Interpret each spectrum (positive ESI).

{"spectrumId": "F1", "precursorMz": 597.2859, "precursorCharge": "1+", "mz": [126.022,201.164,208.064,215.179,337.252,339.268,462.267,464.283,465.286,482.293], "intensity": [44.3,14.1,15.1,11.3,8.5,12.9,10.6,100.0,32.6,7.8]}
[M+NH4]+ of C26H45NO9S2: Taurochenodeoxycholic acid 3-sulfate, CC(CCC(=O)NCCS(=O)(=O)O)C1CCC2C3C(O)CC4CC(OS(=O)(=O)O)CCC4(C)C3CCC12C, or an isomer much like it. Eluted at 3.5 min.
Chance of each structure for C26H45NO9S2 [M+NH4]+: Taurochenodeoxycholic acid 3-sulfate, CC(CCC(=O)NCCS(=O)(=O)O)C1CCC2C3C(O)CC4CC(OS(=O)(=O)O)CCC4(C)C3CCC12C (38%) | Taurochenodeoxycholic acid 7-sulfate, CC(CCC(=O)NCCS(=O)(=O)O)C1CCC2C3C(OS(=O)(=O)O)CC4CC(O)CCC4(C)C3CCC12C (12%) | taurodeoxycholic acid 3-sulfate, CC(CCC(=O)NCCS(=O)(=O)O)C1CCC2C3CCC4CC(OS(=O)(=O)O)CCC4(C)C3CC(O)C12C (9%) | not listed (41%)
Peak formulas, by exact mass: 126.022 C2H8NO3S+ | 201.164 C15H21+ | 208.064 C7H14NO4S+ | 215.179 C16H23+ | 339.268 C24H35O+ | 462.267 C22H40NO9+ | 464.283 C22H42NO9+

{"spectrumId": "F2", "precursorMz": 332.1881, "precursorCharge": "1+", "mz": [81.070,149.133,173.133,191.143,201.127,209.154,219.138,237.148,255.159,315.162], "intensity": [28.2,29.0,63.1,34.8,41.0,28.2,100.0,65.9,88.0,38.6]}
Ion formula C16H30NO4S+; adduct and structure open. Eluted at 3.2 min.
Peak formulas, by exact mass: 81.070 C6H9+ | 149.133 C11H17+ | 173.133 C13H17+ | 191.143 C13H19O+ | 201.127 C14H17O+ | 209.154 C13H21O2+ | 219.138 C14H19O2+ | 237.148 C14H21O3+ loss of C2H9NOS | 255.159 C14H23O4+ loss of C2H7NS | 315.162 C16H27O4S+ loss of NH3

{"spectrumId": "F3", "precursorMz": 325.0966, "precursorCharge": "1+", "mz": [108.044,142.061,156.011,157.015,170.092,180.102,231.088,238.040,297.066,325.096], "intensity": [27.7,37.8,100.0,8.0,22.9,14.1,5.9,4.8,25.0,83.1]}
C13H17N4O4S+; most likely C13H16N4O4S as [M+H]+. No structure assigned. Eluted at 3.5 min.
Chance of each structure for C13H16N4O4S [M+H]+: CCOc1nc(NS(=O)(=O)c2ccc(N)cc2)cc(OC)n1 (in silico) (9%) | CCOc1cc(NS(=O)(=O)c2ccc(N)cc2)nc(OC)n1 (in silico) (5%) | CCOc1cc(OC)nc(NS(=O)(=O)c2ccc(N)cc2)n1 (in silico) (3%) | not listed (83%)
Peak formulas, by exact mass: 108.044 C6H6NO+ | 142.061 C5H8N3O2+ | 156.011 C6H6NO2S+ | 170.092 C7H12N3O2+ | 180.102 C10H14NO2+ | 231.088 C11H11N4O2+ loss of C2H6O2S | 297.066 C11H13N4O4S+ loss of C2H4 | 325.096 C13H17N4O4S+ precursor

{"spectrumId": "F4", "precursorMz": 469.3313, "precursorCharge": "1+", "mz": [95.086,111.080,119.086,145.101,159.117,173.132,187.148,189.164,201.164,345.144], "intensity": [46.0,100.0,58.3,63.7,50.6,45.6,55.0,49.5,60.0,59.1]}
Level 3: related to the [M+H-H2O]+ ion of Asiatic Acid, CC1CCC2(C(=O)O)CCC3(C)C(=CCC4C5(C)CC(O)C(O)C(C)(CO)C5CCC43C)C2C1C, with -H2 (-2.0157 Da). Ion formula C30H45O4+. The formula is firmer than the structure. Eluted at 3.2 min.
Peak formulas, by exact mass: 95.086 C7H11+ | 119.086 C9H11+ | 145.101 C11H13+ | 159.117 C12H15+ | 173.132 C13H17+ | 187.148 C14H19+ | 189.164 C14H21+ | 201.164 C15H21+

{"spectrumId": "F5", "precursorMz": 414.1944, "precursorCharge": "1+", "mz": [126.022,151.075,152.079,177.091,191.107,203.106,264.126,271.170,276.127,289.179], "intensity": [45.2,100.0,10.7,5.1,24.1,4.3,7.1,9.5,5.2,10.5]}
C20H32NO6S+; most likely C20H31NO6S as [M+H]+. No structure assigned. Eluted at 3.4 min.
Chance of each structure for C20H31NO6S [M+H]+: Cc1c(O)cc2c(c1C)OC(C)(CCCC(C)C(=O)NCCS(=O)(=O)O)CC2 (in silico) (23%) | not listed (77%)
Peak formulas, by exact mass: 126.022 C2H8NO3S+ | 151.075 C9H11O2+ | 177.091 C11H13O2+ | 191.107 C12H15O2+ | 203.106 C13H15O2+ | 264.126 C11H22NO4S+ | 271.170 C18H23O2+ | 276.127 C12H22NO4S+ | 289.179 C18H25O3+

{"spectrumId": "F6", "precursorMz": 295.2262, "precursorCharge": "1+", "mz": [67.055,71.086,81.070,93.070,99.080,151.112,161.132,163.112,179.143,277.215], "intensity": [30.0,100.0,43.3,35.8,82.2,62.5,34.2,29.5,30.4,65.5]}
Ion formula C18H31O3+; adduct and structure open. Eluted at 3.3 min.
Peak formulas, by exact mass: 67.055 C5H7+ | 71.086 C5H11+ | 81.070 C6H9+ | 93.070 C7H9+ | 99.080 C6H11O+ | 151.112 C10H15O+ | 161.132 C12H17+ | 163.112 C11H15O+ | 179.143 C12H19O+ | 277.215 C18H29O2+ loss of H2O

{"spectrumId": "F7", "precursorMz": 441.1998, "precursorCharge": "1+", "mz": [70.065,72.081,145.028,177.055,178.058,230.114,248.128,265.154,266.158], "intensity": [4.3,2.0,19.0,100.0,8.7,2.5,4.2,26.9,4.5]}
Tentative: Diferuloyl putrescine (C24H28N2O6, [M+H]+), COc1cc(C=CC(=O)NCCCCNC(=O)C=Cc2ccc(O)c(OC)c2)ccc1O, or a close isomer. Eluted at 3.2 min.
Peak formulas, by exact mass: 145.028 C9H5O2+ | 177.055 C10H9O3+ | 248.128 C14H18NO3+ | 265.154 C14H21N2O3+

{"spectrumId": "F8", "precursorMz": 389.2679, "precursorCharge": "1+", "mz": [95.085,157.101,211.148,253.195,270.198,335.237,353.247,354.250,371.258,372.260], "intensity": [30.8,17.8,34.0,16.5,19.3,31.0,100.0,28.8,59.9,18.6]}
Ion formula C24H37O4+; adduct and structure open. Likely class: Steroids and steroid derivatives. Possibly formed in the source. Eluted at 3.5 min.
Peak formulas, by exact mass: 95.085 C7H11+ | 157.101 C12H13+ | 211.148 C16H19+ | 253.195 C19H25+ | 270.198 C19H26O+• | 335.237 C24H31O+ loss of 3 H2O | 353.247 C24H33O2+ loss of 2 H2O | 371.258 C24H35O3+ loss of H2O

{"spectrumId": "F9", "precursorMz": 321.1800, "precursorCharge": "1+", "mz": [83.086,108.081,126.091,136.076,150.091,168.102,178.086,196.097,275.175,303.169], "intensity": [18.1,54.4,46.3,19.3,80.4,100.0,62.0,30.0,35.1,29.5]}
C17H25N2O4+; most likely C17H24N2O4 as [M+H]+. No structure assigned. Eluted at 3.1 min.
Peak formulas, by exact mass: 83.086 C6H11+ | 108.081 C7H10N+ | 126.091 C7H12NO+ | 136.076 C8H10NO+ | 150.091 C9H12NO+ | 168.102 C9H14NO2+ | 178.086 C10H12NO2+ | 196.097 C10H14NO3+ | 275.175 C16H23N2O2+ loss of CH2O2 | 303.169 C17H23N2O3+ loss of H2O

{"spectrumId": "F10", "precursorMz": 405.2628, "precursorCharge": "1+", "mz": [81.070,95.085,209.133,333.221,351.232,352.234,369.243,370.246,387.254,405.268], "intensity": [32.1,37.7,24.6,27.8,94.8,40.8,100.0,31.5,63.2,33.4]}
Ion formula C24H37O5+; adduct and structure open. Eluted at 3.5 min.
Peak formulas, by exact mass: 81.070 C6H9+ | 95.085 C7H11+ | 209.133 C16H17+ | 333.221 C24H29O+ loss of H8O4 | 351.232 C24H31O2+ loss of 3 H2O | 369.243 C24H33O3+ loss of 2 H2O | 387.254 C24H35O4+ loss of H2O | 405.268 C24H37O5+ precursor

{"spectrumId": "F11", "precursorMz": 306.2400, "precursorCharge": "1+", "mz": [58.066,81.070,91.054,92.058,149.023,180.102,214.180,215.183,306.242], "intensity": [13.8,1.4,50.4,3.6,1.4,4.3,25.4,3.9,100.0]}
C19H32NO2+; most likely C19H32NO2 as [M]+. No structure assigned. Eluted at 3.2 min.
Chance of each structure for C19H32NO2 [M]+: C[N+](C)(CCCCCCCCCC(=O)O)Cc1ccccc1 (in silico) (21%) | not listed (79%)
Peak formulas, by exact mass: 58.066 C3H8N+ | 91.054 C7H7+ | 180.102 C10H14NO2+ | 214.180 C12H24NO2+ loss of C7H8 | 306.242 C19H32NO2+ precursor

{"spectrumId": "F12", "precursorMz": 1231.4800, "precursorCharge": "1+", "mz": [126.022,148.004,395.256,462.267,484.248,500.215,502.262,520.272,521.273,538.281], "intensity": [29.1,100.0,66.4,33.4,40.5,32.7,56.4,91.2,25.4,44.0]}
Unknown. Eluted at 3.1 min.

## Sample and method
Organism: Mus musculus
Acquired on: Q Exactive
Preparation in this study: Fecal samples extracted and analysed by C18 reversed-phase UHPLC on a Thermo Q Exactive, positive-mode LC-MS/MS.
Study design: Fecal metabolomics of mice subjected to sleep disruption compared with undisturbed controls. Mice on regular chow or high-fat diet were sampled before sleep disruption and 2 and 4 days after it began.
Treatment: sleep disruption
Strain: C57BL/6N
Latitude and longitude as deposited: 42.06 N, 87.67 W
Method: C18 RP UHPLC, Q Exactive, positive mode
Material: feces
Time: before sleep disruption
Medium: high-fat diet
Title: ONR MouseStudy
Tags: Sleep Disruption
